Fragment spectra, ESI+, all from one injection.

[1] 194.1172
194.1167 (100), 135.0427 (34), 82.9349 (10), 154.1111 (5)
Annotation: The ion is C11H16NO2+. Confidence 0.94. Retention time: 441 s.
Peak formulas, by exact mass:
- m/z 194.1167 C11H16NO2+ (precursor)
- m/z 135.0427 C8H7O2+ (loss of C3H9N)

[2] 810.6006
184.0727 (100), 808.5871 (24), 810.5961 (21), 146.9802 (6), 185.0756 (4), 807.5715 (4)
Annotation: C46H85NO8P+; most likely C46H84NO8P as [M+H]+. No structure assigned. Likely class: Glycerophospholipids. Confidence 0.95. Retention time: 442 s.
Peak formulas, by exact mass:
- m/z 810.5961 C46H85NO8P+ (precursor)
- m/z 184.0727 C5H15NO4P+

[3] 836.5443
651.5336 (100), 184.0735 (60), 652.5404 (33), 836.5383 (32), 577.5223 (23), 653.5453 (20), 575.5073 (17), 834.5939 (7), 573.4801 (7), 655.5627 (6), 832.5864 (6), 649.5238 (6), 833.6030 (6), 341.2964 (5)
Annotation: [M+H]+ of PS 40:6, C46H78NO10P (rule-based lipid annotation). Only the total of carbons and double bonds is known. Retention time: 450 s.
Peak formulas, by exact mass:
- m/z 836.5383 C46H79NO10P+ (precursor)
- m/z 655.5627 C43H75O4+
- m/z 653.5453 C43H73O4+
- m/z 652.5404 C39H75NO4P+
- m/z 577.5223 C40H67NO+•

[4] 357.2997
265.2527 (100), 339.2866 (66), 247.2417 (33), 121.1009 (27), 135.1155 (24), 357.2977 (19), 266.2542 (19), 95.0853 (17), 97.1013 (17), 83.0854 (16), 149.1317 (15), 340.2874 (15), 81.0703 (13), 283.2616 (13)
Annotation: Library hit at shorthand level: MG 18:1 | C21H40O4 | [M+H]+. Compound class: monoacylglycerol. Retention time: 426 s.
Peak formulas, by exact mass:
- m/z 357.2977 C21H41O4+ (precursor)
- m/z 339.2866 C21H39O3+ (loss of H2O)
- m/z 283.2616 C18H35O2+ (loss of C3H6O2)
- m/z 265.2527 C18H33O+ (loss of C3H8O3)
- m/z 247.2417 C18H31+
- m/z 149.1317 C11H17+
- m/z 135.1155 C10H15+
- m/z 121.1009 C9H13+
- m/z 97.1013 C7H13+
- m/z 95.0853 C7H11+
- m/z 83.0854 C6H11+
- m/z 81.0703 C6H9+

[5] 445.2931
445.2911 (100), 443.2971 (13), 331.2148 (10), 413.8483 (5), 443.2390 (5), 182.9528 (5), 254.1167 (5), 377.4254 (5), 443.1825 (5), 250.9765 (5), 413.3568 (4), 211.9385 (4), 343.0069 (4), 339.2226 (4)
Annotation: No annotation. Retention time: 467 s.

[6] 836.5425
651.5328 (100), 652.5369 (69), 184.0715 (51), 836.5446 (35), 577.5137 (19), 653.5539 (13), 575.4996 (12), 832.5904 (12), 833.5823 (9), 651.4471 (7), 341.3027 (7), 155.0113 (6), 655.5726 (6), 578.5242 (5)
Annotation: phosphatidylserine; PS 40:6; C46H78NO10P; [M+H]+. Retention time: 438 s.
Peak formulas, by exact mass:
- m/z 836.5446 C46H79NO10P+ (precursor)
- m/z 577.5137 C37H69O4+
- m/z 575.4996 C37H67O4+
- m/z 341.3027 C21H41O3+

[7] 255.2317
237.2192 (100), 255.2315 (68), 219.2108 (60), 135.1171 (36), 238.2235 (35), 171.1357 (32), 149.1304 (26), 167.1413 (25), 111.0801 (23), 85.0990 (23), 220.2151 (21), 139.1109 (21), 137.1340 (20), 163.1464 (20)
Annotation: The ion is C16H31O2+. Confidence 1.00. Retention time: 403 s.
Peak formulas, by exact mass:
- m/z 255.2315 C16H31O2+ (precursor)
- m/z 237.2192 C16H29O+ (loss of H2O)
- m/z 219.2108 C16H27+ (loss of 2 H2O)
- m/z 167.1413 C11H19O+ (loss of C5H12O)
- m/z 139.1109 C9H15O+
- m/z 135.1171 C10H15+
- m/z 111.0801 C7H11O+

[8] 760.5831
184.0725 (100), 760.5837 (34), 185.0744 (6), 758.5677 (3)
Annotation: Lipid: PC 34:1 (C42H82NO8P, [M+H]+). Retention time: 430 s.
Peak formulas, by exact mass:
- m/z 760.5837 C42H83NO8P+ (precursor)
- m/z 184.0725 C5H15NO4P+

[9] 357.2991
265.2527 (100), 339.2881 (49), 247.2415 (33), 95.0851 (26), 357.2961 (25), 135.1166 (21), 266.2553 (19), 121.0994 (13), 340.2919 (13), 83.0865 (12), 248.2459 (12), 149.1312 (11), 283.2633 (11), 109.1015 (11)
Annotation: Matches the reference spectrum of MG 18:1: C21H40O4, ion [M+H]+. (monoacylglycerol). Retention time: 427 s.
Peak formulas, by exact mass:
- m/z 357.2961 C21H41O4+ (precursor)
- m/z 339.2881 C21H39O3+ (loss of H2O)
- m/z 283.2633 C18H35O2+ (loss of C3H6O2)
- m/z 265.2527 C18H33O+ (loss of C3H8O3)
- m/z 247.2415 C18H31+
- m/z 149.1312 C11H17+
- m/z 135.1166 C10H15+
- m/z 109.1015 C8H13+
- m/z 95.0851 C7H11+

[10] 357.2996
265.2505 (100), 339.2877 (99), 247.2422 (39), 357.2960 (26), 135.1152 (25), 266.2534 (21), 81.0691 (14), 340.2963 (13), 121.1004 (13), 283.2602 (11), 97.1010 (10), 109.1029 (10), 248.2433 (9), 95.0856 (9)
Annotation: [M+H]+ of C21H40O4. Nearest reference: MG 18:1; the fit is partial. (monoacylglycerol). Retention time: 416 s.
Peak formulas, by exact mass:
- m/z 357.2960 C21H41O4+ (precursor)
- m/z 339.2877 C21H39O3+ (loss of H2O)
- m/z 283.2602 C18H35O2+ (loss of C3H6O2)
- m/z 265.2505 C18H33O+ (loss of C3H8O3)
- m/z 247.2422 C18H31+
- m/z 135.1152 C10H15+
- m/z 121.1004 C9H13+
- m/z 97.1010 C7H13+
- m/z 95.0856 C7H11+
- m/z 81.0691 C6H9+

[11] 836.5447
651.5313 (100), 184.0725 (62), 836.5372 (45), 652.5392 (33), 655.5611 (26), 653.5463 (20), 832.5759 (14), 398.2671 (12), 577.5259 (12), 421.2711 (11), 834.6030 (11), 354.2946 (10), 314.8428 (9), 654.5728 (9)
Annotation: PS 40:6, C46H78NO10P, [M+H]+; phosphatidylserine by its class-specific fragments. Retention time: 407 s.
Peak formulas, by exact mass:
- m/z 836.5372 C46H79NO10P+ (precursor)
- m/z 655.5611 C43H75O4+
- m/z 653.5463 C43H73O4+
- m/z 652.5392 C39H75NO4P+

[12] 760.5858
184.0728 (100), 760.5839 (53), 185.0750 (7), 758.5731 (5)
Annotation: PC 34:1, C42H82NO8P, [M+H]+; phosphatidylcholine by its class-specific fragments. Retention time: 433 s.
Peak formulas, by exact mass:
- m/z 760.5839 C42H83NO8P+ (precursor)
- m/z 184.0728 C5H15NO4P+

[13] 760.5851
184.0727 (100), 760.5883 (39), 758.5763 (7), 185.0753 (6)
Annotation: Fragments are those of a phosphatidylcholine. Mass fits PC 34:1, C42H82NO8P, as [M+H]+. Retention time: 468 s.
Peak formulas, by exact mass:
- m/z 760.5883 C42H83NO8P+ (precursor)
- m/z 184.0727 C5H15NO4P+

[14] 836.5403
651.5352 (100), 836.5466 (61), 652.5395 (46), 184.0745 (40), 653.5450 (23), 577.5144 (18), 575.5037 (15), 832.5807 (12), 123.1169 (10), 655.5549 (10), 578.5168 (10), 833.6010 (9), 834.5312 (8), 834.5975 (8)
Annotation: phosphatidylserine; PS 40:6; C46H78NO10P; [M+H]+. Retention time: 435 s.
Peak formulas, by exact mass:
- m/z 836.5466 C46H79NO10P+ (precursor)
- m/z 577.5144 C37H69O4+
- m/z 123.1169 C9H15+

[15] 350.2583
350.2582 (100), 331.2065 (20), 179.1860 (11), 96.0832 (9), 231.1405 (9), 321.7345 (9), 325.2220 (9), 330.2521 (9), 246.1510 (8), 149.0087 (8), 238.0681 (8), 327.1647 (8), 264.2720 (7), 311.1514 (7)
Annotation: No confident match or formula. Retention time: 409 s.

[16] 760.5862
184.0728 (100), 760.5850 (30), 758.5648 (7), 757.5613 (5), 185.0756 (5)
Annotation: C42H83NO8P+; most likely C42H82NO8P as [M+H]+. No structure assigned. Confidence 0.96. Retention time: 466 s.
Peak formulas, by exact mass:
- m/z 760.5850 C42H83NO8P+ (precursor)
- m/z 184.0728 C5H15NO4P+

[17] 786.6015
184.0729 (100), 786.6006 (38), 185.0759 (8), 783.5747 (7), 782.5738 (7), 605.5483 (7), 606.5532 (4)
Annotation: Fragments are those of a phosphatidylcholine. Mass fits PC 36:2, C44H84NO8P, as [M+H]+. Retention time: 413 s.
Peak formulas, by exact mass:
- m/z 786.6006 C44H85NO8P+ (precursor)
- m/z 605.5483 C39H73O4+
- m/z 184.0729 C5H15NO4P+

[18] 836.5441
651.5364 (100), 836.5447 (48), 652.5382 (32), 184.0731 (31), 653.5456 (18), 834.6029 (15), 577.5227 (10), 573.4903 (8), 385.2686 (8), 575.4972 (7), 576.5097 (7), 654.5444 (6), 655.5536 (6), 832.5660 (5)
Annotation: [M+H]+ of PS 40:6, C46H78NO10P (rule-based lipid annotation). Retention time: 443 s.
Peak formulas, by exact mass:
- m/z 836.5447 C46H79NO10P+ (precursor)
- m/z 653.5456 C43H73O4+
- m/z 385.2686 C18H42O6P+

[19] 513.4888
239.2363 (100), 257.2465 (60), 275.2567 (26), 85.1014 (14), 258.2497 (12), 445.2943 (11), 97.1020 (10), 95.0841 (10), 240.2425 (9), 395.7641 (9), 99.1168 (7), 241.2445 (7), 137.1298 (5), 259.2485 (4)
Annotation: The ion is C32H65O4+. Confidence 1.00. Retention time: 466 s.
Peak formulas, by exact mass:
- m/z 275.2567 C16H35O3+
- m/z 257.2465 C16H33O2+
- m/z 239.2363 C16H31O+
- m/z 99.1168 C7H15+
- m/z 97.1020 C7H13+
- m/z 95.0841 C7H11+
- m/z 85.1014 C6H13+

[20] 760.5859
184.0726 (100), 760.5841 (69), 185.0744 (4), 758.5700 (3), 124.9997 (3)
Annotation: [M+H]+ of PC 34:1, C42H82NO8P (rule-based lipid annotation). Retention time: 431 s.
Peak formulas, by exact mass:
- m/z 760.5841 C42H83NO8P+ (precursor)
- m/z 184.0726 C5H15NO4P+

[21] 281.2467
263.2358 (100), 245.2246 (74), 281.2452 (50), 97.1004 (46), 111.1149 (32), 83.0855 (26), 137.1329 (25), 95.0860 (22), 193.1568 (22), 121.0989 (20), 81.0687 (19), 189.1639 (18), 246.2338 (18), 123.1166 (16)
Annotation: The ion is C18H33O2+. Likely class: Fatty Acyls. Confidence 1.00. Retention time: 426 s.
Peak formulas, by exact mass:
- m/z 281.2452 C18H33O2+ (precursor)
- m/z 263.2358 C18H31O+ (loss of H2O)
- m/z 246.2338 C18H30+•
- m/z 245.2246 C18H29+ (loss of 2 H2O)
- m/z 193.1568 C13H21O+ (loss of C5H12O)
- m/z 137.1329 C10H17+
- m/z 123.1166 C9H15+
- m/z 97.1004 C7H13+
- m/z 95.0860 C7H11+
- m/z 83.0855 C6H11+
- m/z 81.0687 C6H9+

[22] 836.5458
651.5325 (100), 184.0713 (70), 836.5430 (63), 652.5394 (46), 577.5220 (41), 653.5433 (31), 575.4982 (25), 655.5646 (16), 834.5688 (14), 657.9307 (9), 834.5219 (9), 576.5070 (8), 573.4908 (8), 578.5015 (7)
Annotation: Lipid: PS 40:6 (C46H78NO10P, [M+H]+). Retention time: 437 s.
Peak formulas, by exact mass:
- m/z 836.5430 C46H79NO10P+ (precursor)
- m/z 655.5646 C43H75O4+
- m/z 652.5394 C39H75NO4P+
- m/z 577.5220 C40H67NO+•
- m/z 576.5070 C33H71NO4P+
- m/z 575.4982 C37H67O4+

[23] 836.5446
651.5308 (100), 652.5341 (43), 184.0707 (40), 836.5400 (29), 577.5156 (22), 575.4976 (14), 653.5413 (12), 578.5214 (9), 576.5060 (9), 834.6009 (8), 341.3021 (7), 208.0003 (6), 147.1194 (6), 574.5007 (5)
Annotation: Lipid: PS 40:6 (C46H78NO10P, [M+H]+). Retention time: 442 s.
Peak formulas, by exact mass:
- m/z 836.5400 C46H79NO10P+ (precursor)
- m/z 577.5156 C37H69O4+
- m/z 576.5060 C33H71NO4P+
- m/z 575.4976 C37H67O4+
- m/z 574.5007 C33H68NO6+
- m/z 341.3021 C21H41O3+
- m/z 208.0003 C5H7NO6P+

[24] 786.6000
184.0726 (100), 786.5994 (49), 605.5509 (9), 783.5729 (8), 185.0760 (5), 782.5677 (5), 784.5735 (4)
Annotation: Level 3: PC 36:2 | C44H84NO8P | [M+H]+. Retention time: 447 s.
Peak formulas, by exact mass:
- m/z 786.5994 C44H85NO8P+ (precursor)
- m/z 184.0726 C5H15NO4P+

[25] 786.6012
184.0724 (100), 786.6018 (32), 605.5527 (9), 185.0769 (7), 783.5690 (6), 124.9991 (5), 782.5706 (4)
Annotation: phosphatidylcholine; PC 36:2; C44H84NO8P; [M+H]+. Retention time: 415 s.
Peak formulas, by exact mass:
- m/z 786.6018 C44H85NO8P+ (precursor)
- m/z 184.0724 C5H15NO4P+
- m/z 124.9991 C2H6O4P+

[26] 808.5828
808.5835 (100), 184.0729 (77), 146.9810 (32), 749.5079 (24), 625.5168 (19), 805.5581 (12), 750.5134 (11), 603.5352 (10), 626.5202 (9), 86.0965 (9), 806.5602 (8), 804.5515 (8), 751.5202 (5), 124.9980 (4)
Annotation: Level 4: C44H84NO8P | [M+Na]+. Retention time: 463 s.
Peak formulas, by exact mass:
- m/z 808.5835 C44H84NNaO8P+ (precursor)
- m/z 751.5202 C41H77NaO8P+ (loss of C3H7N)
- m/z 749.5079 C41H75NaO8P+ (loss of C3H9N)
- m/z 146.9810 C2H5NaO4P+
- m/z 86.0965 C5H12N+

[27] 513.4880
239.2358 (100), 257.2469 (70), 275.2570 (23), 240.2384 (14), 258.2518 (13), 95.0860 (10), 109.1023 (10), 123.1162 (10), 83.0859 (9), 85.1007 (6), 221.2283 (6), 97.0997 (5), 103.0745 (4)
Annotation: The ion is C32H65O4+. Confidence 0.96. Retention time: 464 s.
Peak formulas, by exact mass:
- m/z 275.2570 C16H35O3+
- m/z 257.2469 C16H33O2+
- m/z 239.2358 C16H31O+
- m/z 123.1162 C9H15+
- m/z 97.0997 C7H13+
- m/z 95.0860 C7H11+
- m/z 85.1007 C6H13+
- m/z 83.0859 C6H11+

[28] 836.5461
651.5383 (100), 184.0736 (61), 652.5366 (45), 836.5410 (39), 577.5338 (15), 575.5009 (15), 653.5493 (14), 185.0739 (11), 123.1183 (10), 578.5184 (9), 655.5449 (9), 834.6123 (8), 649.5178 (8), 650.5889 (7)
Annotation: [M+H]+ of PS 40:6, C46H78NO10P (rule-based lipid annotation). Retention time: 440 s.
Peak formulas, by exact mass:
- m/z 836.5410 C46H79NO10P+ (precursor)
- m/z 653.5493 C43H73O4+
- m/z 575.5009 C37H67O4+

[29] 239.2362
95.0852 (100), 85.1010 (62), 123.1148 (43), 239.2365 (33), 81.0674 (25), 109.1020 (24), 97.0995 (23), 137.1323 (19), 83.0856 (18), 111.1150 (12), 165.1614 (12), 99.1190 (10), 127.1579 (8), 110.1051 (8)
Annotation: The ion is C16H31O+. May be an in-source fragment. Confidence 0.92. Retention time: 462 s.
Peak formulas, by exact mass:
- m/z 239.2365 C16H31O+ (precursor)
- m/z 137.1323 C10H17+
- m/z 95.0852 C7H11+
- m/z 85.1010 C6H13+
- m/z 83.0856 C6H11+

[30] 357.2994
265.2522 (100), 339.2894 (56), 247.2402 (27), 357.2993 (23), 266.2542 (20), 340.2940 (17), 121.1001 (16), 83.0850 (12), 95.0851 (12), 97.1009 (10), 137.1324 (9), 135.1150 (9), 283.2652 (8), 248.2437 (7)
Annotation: C21H40O4, [M+H]+: MG 18:1 or an isomer (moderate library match). Class: monoacylglycerol. Retention time: 429 s.
Peak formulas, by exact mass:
- m/z 357.2993 C21H41O4+ (precursor)
- m/z 339.2894 C21H39O3+ (loss of H2O)
- m/z 265.2522 C18H33O+ (loss of C3H8O3)
- m/z 247.2402 C18H31+
- m/z 137.1324 C10H17+
- m/z 121.1001 C9H13+
- m/z 97.1009 C7H13+
- m/z 95.0851 C7H11+
- m/z 83.0850 C6H11+

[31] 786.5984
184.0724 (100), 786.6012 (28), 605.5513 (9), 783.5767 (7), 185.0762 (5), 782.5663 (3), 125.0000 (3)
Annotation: Fragments are those of a phosphatidylcholine. Mass fits PC 36:2, C44H84NO8P, as [M+H]+. Retention time: 412 s.
Peak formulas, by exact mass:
- m/z 786.6012 C44H85NO8P+ (precursor)
- m/z 184.0724 C5H15NO4P+

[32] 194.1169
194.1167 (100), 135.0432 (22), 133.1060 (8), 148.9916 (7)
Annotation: The ion is C11H16NO2+. Confidence 0.92. Retention time: 436 s.
Peak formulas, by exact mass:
- m/z 194.1167 C11H16NO2+ (precursor)
- m/z 135.0432 C8H7O2+ (loss of C3H9N)

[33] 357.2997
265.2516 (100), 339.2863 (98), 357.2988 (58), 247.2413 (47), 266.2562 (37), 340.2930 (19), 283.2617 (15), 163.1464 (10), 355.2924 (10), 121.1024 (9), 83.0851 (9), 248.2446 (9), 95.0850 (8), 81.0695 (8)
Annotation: Tentative: MG 18:1 (C21H40O4, [M+H]+). Belongs to monoacylglycerol. Retention time: 417 s.
Peak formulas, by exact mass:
- m/z 339.2863 C21H39O3+ (loss of H2O)
- m/z 283.2617 C18H35O2+ (loss of C3H6O2)
- m/z 265.2516 C18H33O+ (loss of C3H8O3)
- m/z 247.2413 C18H31+
- m/z 163.1464 C12H19+
- m/z 95.0850 C7H11+
- m/z 83.0851 C6H11+
- m/z 81.0695 C6H9+

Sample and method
Source: Mus musculus
Instrument: Bruker impact HD (Q-TOF)
Study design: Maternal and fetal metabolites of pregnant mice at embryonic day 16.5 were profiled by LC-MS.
Time: embryonic day 16.5
Title: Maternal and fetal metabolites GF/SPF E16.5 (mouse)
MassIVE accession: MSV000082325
